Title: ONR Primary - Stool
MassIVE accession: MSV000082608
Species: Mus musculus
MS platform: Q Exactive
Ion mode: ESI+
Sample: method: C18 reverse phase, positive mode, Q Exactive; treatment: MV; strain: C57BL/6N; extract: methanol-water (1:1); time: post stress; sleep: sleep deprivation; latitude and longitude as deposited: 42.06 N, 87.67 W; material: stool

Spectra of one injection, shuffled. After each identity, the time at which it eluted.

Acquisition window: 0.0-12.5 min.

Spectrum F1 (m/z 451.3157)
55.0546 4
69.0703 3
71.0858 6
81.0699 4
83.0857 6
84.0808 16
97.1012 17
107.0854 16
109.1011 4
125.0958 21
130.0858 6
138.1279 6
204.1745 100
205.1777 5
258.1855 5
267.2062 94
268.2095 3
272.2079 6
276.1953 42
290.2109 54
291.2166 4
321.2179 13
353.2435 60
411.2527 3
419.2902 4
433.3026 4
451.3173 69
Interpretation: Likely formula C25H42N2O5 ([M+H]+, ion C25H43N2O5+). Retention time: 5.49 min.
Assigned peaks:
- 451.3173 precursor
- 353.2435 C19H33N2O4+
- 321.2179 C18H29N2O3+
- 290.2109 C18H28NO2+
- 276.1953 C17H26NO2+
- 267.2062 C15H27N2O2+
- 258.1855 C17H24NO+
- 204.1745 C14H22N+
- 138.1279 C9H16N+
- 130.0858 C6H12NO2+
- 125.0958 C8H13O+
- 107.0854 C8H11+
- 97.1012 C7H13+
- 84.0808 C5H10N+
- 83.0857 C6H11+
- 71.0858 C5H11+
- 55.0546 C4H7+

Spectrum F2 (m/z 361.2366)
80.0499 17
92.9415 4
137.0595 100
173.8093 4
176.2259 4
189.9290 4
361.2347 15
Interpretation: Ion formula C22H33O4+; adduct and structure open. Retention time: 5.94 min.
Assigned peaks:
- 361.2347 precursor
- 137.0595 C8H9O2+

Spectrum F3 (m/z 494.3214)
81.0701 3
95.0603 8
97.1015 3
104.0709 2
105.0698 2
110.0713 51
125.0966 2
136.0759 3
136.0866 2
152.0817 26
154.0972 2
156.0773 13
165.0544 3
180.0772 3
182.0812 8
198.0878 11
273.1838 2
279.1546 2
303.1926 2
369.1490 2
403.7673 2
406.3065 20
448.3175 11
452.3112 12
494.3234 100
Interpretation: Likely formula C26H43N3O6 ([M+H]+, ion C26H44N3O6+). Likely class: Carboxylic acids and derivatives. Retention time: 4.36 min.
Assigned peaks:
- 494.3234 precursor
- 452.3112 C24H42N3O5+
- 448.3175 C25H42N3O4+
- 406.3065 C23H40N3O3+
- 198.0878 C8H12N3O3+
- 182.0812 C9H12NO3+
- 180.0772 C8H10N3O2+
- 165.0544 C9H9O3+
- 156.0773 C6H10N3O2+
- 154.0972 C7H12N3O+
- 152.0817 C7H10N3O+
- 136.0759 C8H10NO+
- 125.0966 C8H13O+
- 110.0713 C5H8N3+
- 97.1015 C7H13+
- 95.0603 C5H7N2+
- 81.0701 C6H9+
Candidates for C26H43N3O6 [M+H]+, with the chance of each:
- CC(=O)N(C(=O)CCCCCCCCCCCCCCCCC(=O)O)C(Cc1cnc[nH]1)C(=O)O (in silico), p=0.17
- something else, p=0.83

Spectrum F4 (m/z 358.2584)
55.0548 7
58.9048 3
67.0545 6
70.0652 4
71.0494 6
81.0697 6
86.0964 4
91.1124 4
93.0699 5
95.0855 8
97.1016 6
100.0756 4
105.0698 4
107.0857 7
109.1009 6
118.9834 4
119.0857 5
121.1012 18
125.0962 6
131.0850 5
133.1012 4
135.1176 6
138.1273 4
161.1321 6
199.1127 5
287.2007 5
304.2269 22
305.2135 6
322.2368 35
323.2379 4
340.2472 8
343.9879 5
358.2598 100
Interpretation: Ion formula C19H36NO5+; adduct and structure open. Retention time: 3.76 min.
Assigned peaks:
- 358.2598 precursor
- 340.2472 C19H34NO4+
- 322.2368 C19H32NO3+
- 304.2269 C19H30NO2+
- 287.2007 C19H27O2+
- 161.1321 C12H17+
- 138.1273 C9H16N+
- 135.1176 C10H15+
- 133.1012 C10H13+
- 131.0850 C10H11+
- 125.0962 C8H13O+
- 121.1012 C9H13+
- 119.0857 C9H11+
- 109.1009 C8H13+
- 107.0857 C8H11+
- 105.0698 C8H9+
- 100.0756 C5H10NO+
- 97.1016 C7H13+
- 95.0855 C7H11+
- 93.0699 C7H9+
- 86.0964 C5H12N+
- 81.0697 C6H9+
- 71.0494 C4H7O+
- 70.0652 C4H8N+
- 67.0545 C5H7+
- 55.0548 C4H7+

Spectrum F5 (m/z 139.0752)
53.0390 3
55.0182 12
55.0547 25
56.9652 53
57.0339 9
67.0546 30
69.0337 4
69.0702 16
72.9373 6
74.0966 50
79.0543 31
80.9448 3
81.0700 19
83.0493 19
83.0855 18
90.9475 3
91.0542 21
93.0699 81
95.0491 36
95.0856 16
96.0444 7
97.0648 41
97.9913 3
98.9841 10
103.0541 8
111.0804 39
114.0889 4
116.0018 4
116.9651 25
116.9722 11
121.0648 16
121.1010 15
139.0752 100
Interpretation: Ion formula C8H11O2+; adduct and structure open. Retention time: 3.31 min.
Assigned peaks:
- 139.0752 precursor
- 121.0648 C8H9O+
- 111.0804 C7H11O+
- 103.0541 C8H7+
- 97.0648 C6H9O+
- 95.0856 C7H11+
- 95.0491 C6H7O+
- 93.0699 C7H9+
- 91.0542 C7H7+
- 83.0855 C6H11+
- 83.0493 C5H7O+
- 81.0700 C6H9+
- 79.0543 C6H7+
- 69.0702 C5H9+
- 69.0337 C4H5O+
- 67.0546 C5H7+
- 57.0339 C3H5O+
- 55.0547 C4H7+
- 55.0182 C3H3O+
- 53.0390 C4H5+

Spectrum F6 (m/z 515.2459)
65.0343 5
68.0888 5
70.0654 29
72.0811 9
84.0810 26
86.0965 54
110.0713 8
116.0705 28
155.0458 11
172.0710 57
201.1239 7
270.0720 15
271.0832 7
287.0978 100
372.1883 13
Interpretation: Likely formula C21H34N6O9 ([M+H]+, ion C21H35N6O9+). Retention time: 2.19 min.
Assigned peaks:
- 372.1883 C15H26N5O6+
- 287.0978 C10H15N4O6+
- 271.0832 C13H11N4O3+
- 270.0720 C10H12N3O6+
- 201.1239 C9H17N2O3+
- 172.0710 C6H10N3O3+
- 155.0458 C6H7N2O3+
- 116.0705 C5H10NO2+
- 110.0713 C5H8N3+
- 86.0965 C5H12N+
- 84.0810 C5H10N+
- 72.0811 C4H10N+
- 70.0654 C4H8N+

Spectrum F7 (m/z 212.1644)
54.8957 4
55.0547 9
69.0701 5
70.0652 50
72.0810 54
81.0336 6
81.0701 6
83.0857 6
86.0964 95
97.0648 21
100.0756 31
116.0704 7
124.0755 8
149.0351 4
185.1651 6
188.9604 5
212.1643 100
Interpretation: Ion formula probably C12H22NO2+. Retention time: 2.57 min.
Assigned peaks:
- 212.1643 precursor
- 124.0755 C7H10NO+
- 116.0704 C5H10NO2+
- 100.0756 C5H10NO+
- 97.0648 C6H9O+
- 86.0964 C5H12N+
- 83.0857 C6H11+
- 81.0701 C6H9+
- 81.0336 C5H5O+
- 72.0810 C4H10N+
- 70.0652 C4H8N+
- 69.0701 C5H9+
- 55.0547 C4H7+

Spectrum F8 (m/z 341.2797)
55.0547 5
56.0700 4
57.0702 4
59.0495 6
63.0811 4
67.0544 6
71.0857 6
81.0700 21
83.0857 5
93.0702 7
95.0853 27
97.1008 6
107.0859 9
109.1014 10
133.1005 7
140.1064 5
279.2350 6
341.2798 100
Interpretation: Ion formula probably C19H37N2O3+. Retention time: 4.78 min.
Assigned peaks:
- 341.2798 precursor
- 140.1064 C8H14NO+
- 133.1005 C10H13+
- 109.1014 C8H13+
- 107.0859 C8H11+
- 97.1008 C7H13+
- 95.0853 C7H11+
- 93.0702 C7H9+
- 83.0857 C6H11+
- 81.0700 C6H9+
- 71.0857 C5H11+
- 67.0544 C5H7+
- 59.0495 C3H7O+
- 57.0702 C4H9+
- 55.0547 C4H7+

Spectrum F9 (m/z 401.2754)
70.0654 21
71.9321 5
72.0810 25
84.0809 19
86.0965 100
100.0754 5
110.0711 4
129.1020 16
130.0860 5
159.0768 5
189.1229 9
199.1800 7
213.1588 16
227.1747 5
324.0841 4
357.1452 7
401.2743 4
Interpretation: Likely formula C19H36N4O5 ([M+H]+, ion C19H37N4O5+). Likely class: Polypeptides. Retention time: 2.54 min.
Assigned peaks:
- 401.2743 precursor
- 227.1747 C12H23N2O2+
- 213.1588 C11H21N2O2+
- 199.1800 C11H23N2O+
- 189.1229 C8H17N2O3+
- 159.0768 C6H11N2O3+
- 130.0860 C6H12NO2+
- 129.1020 C6H13N2O+
- 110.0711 C5H8N3+
- 100.0754 C5H10NO+
- 86.0965 C5H12N+
- 84.0809 C5H10N+
- 72.0810 C4H10N+
- 70.0654 C4H8N+

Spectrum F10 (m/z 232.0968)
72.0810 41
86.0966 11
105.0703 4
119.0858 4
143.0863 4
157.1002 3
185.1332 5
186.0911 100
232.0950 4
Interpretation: Ion formula C13H14NO3+; adduct and structure open. Retention time: 2.89 min.
Assigned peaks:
- 232.0950 precursor
- 186.0911 C12H12NO+
- 143.0863 C11H11+
- 119.0858 C9H11+
Candidates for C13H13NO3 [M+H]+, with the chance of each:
- O=C(O)C(Cc1ccccc1)N1CC=CC1=O (in silico), p=0.14
- 2-(furan-2-ylamino)-3-phenylpropanoic acid, O=C(O)C(Cc1ccccc1)Nc1ccco1, p=0.10
- something else, p=0.76

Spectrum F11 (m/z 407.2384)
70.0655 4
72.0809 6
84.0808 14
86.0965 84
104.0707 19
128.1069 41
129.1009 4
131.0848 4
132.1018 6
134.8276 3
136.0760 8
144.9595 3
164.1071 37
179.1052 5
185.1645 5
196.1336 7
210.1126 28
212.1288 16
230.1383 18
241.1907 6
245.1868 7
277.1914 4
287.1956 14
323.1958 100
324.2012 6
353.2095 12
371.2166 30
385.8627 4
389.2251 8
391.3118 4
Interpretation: Ion formula probably C18H35N2O8+. Retention time: 3.03 min.
Assigned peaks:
- 371.2166 C18H31N2O6+
- 323.1958 C17H27N2O4+
- 287.1956 C14H27N2O4+
- 245.1868 C12H25N2O3+
- 241.1907 C13H25N2O2+
- 230.1383 C11H20NO4+
- 212.1288 C11H18NO3+
- 210.1126 C11H16NO3+
- 196.1336 C11H18NO2+
- 185.1645 C10H21N2O+
- 164.1071 C10H14NO+
- 136.0760 C8H10NO+
- 132.1018 C6H14NO2+
- 128.1069 C7H14NO+
- 104.0707 C4H10NO2+
- 86.0965 C5H12N+
- 84.0808 C5H10N+
- 72.0809 C4H10N+

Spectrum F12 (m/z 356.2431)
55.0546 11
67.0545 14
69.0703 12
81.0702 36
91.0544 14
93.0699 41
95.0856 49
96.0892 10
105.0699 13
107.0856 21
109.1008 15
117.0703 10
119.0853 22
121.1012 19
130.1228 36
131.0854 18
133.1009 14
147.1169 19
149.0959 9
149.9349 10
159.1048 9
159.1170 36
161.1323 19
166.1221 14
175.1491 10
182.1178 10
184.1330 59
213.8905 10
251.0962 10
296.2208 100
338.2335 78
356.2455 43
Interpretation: Ion formula C19H34NO5+; adduct and structure open. Retention time: 4.03 min.
Assigned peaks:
- 356.2455 precursor
- 338.2335 C19H32NO4+
- 296.2208 C17H30NO3+
- 184.1330 C10H18NO2+
- 182.1178 C10H16NO2+
- 166.1221 C10H16NO+
- 161.1323 C12H17+
- 159.1170 C12H15+
- 149.0959 C10H13O+
- 147.1169 C11H15+
- 133.1009 C10H13+
- 131.0854 C10H11+
- 130.1228 C7H16NO+
- 121.1012 C9H13+
- 119.0853 C9H11+
- 117.0703 C9H9+
- 109.1008 C8H13+
- 107.0856 C8H11+
- 105.0699 C8H9+
- 95.0856 C7H11+
- 93.0699 C7H9+
- 91.0544 C7H7+
- 81.0702 C6H9+
- 69.0703 C5H9+
- 67.0545 C5H7+
- 55.0546 C4H7+

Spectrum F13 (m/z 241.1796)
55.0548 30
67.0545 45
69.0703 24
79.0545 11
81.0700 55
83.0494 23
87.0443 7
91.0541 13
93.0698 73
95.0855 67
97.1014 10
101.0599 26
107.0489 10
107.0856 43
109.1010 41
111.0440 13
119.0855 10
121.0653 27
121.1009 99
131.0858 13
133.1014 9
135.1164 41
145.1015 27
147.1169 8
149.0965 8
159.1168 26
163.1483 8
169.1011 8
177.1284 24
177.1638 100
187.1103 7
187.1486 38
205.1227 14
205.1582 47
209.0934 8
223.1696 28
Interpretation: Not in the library, but it fragments like 2-(7-hydroxy-6-methyloctyl)-2H-furan-5-one (CC(O)C(C)CCCCCC1C=CC(=O)O1) offset by +14.0157 = +CH2. So [M+H]+ of C14H24O3. Treat the relationship as a lead only. Retention time: 3.47 min.
Assigned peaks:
- 223.1696 C14H23O2+
- 205.1582 C14H21O+
- 187.1486 C14H19+
- 177.1638 C13H21+
- 163.1483 C12H19+
- 159.1168 C12H15+
- 147.1169 C11H15+
- 145.1015 C11H13+
- 135.1164 C10H15+
- 131.0858 C10H11+
- 121.1009 C9H13+
- 121.0653 C8H9O+
- 119.0855 C9H11+
- 111.0440 C6H7O2+
- 109.1010 C8H13+
- 107.0856 C8H11+
- 107.0489 C7H7O+
- 97.1014 C7H13+
- 95.0855 C7H11+
- 93.0698 C7H9+
- 91.0541 C7H7+
- 81.0700 C6H9+
- 79.0545 C6H7+
- 69.0703 C5H9+
- 67.0545 C5H7+
- 55.0548 C4H7+

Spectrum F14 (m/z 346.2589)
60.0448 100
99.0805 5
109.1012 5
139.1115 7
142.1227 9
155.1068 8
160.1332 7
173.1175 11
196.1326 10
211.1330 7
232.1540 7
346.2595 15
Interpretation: Formula only (level 4): C18H35NO5, [M+H]+. Retention time: 3.76 min.
Assigned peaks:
- 346.2595 precursor
- 232.1540 C11H22NO4+
- 173.1175 C9H17O3+
- 160.1332 C8H18NO2+
- 155.1068 C9H15O2+
- 142.1227 C8H16NO+
- 139.1115 C9H15O+
- 109.1012 C8H13+
- 99.0805 C6H11O+
- 60.0448 C2H6NO+

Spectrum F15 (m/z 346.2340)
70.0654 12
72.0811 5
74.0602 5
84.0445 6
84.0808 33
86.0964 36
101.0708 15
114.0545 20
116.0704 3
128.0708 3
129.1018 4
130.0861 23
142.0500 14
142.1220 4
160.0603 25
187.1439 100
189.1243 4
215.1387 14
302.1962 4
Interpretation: Likely formula C16H31N3O5 ([M+H]+, ion C16H32N3O5+). Likely class: Polypeptides. Retention time: 2.60 min.
Assigned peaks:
- 215.1387 C10H19N2O3+
- 187.1439 C9H19N2O2+
- 160.0603 C6H10NO4+
- 142.1220 C8H16NO+
- 142.0500 C6H8NO3+
- 130.0861 C6H12NO2+
- 114.0545 C5H8NO2+
- 101.0708 C4H9N2O+
- 86.0964 C5H12N+
- 84.0808 C5H10N+
- 84.0445 C4H6NO+
- 74.0602 C3H8NO+
- 72.0811 C4H10N+
- 70.0654 C4H8N+

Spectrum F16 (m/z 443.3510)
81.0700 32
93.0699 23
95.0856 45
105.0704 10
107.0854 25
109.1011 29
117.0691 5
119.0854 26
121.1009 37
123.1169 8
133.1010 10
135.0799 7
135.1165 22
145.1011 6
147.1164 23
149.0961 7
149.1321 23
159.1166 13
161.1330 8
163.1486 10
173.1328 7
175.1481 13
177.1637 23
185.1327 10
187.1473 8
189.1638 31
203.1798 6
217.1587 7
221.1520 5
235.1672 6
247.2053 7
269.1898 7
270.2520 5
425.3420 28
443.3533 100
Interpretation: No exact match. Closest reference: Obeticholic acid, CCC1C(O)C2C3CCC(C(C)CCC(=O)O)C3(C)CCC2C2(C)CCC(O)CC12 ([M+H-2H2O]+ 385.3101), shifted by +58.0419 (+C3H6O). That gives C29H47O3+. The scaffold is a hypothesis. Retention time: 5.48 min.
Assigned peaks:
- 443.3533 precursor
- 247.2053 C17H27O+
- 217.1587 C15H21O+
- 203.1798 C15H23+
- 189.1638 C14H21+
- 187.1473 C14H19+
- 185.1327 C14H17+
- 177.1637 C13H21+
- 175.1481 C13H19+
- 173.1328 C13H17+
- 163.1486 C12H19+
- 161.1330 C12H17+
- 159.1166 C12H15+
- 149.1321 C11H17+
- 149.0961 C10H13O+
- 147.1164 C11H15+
- 145.1011 C11H13+
- 135.1165 C10H15+
- 135.0799 C9H11O+
- 133.1010 C10H13+
- 123.1169 C9H15+
- 121.1009 C9H13+
- 119.0854 C9H11+
- 109.1011 C8H13+
- 107.0854 C8H11+
- 105.0704 C8H9+
- 95.0856 C7H11+
- 93.0699 C7H9+
- 81.0700 C6H9+
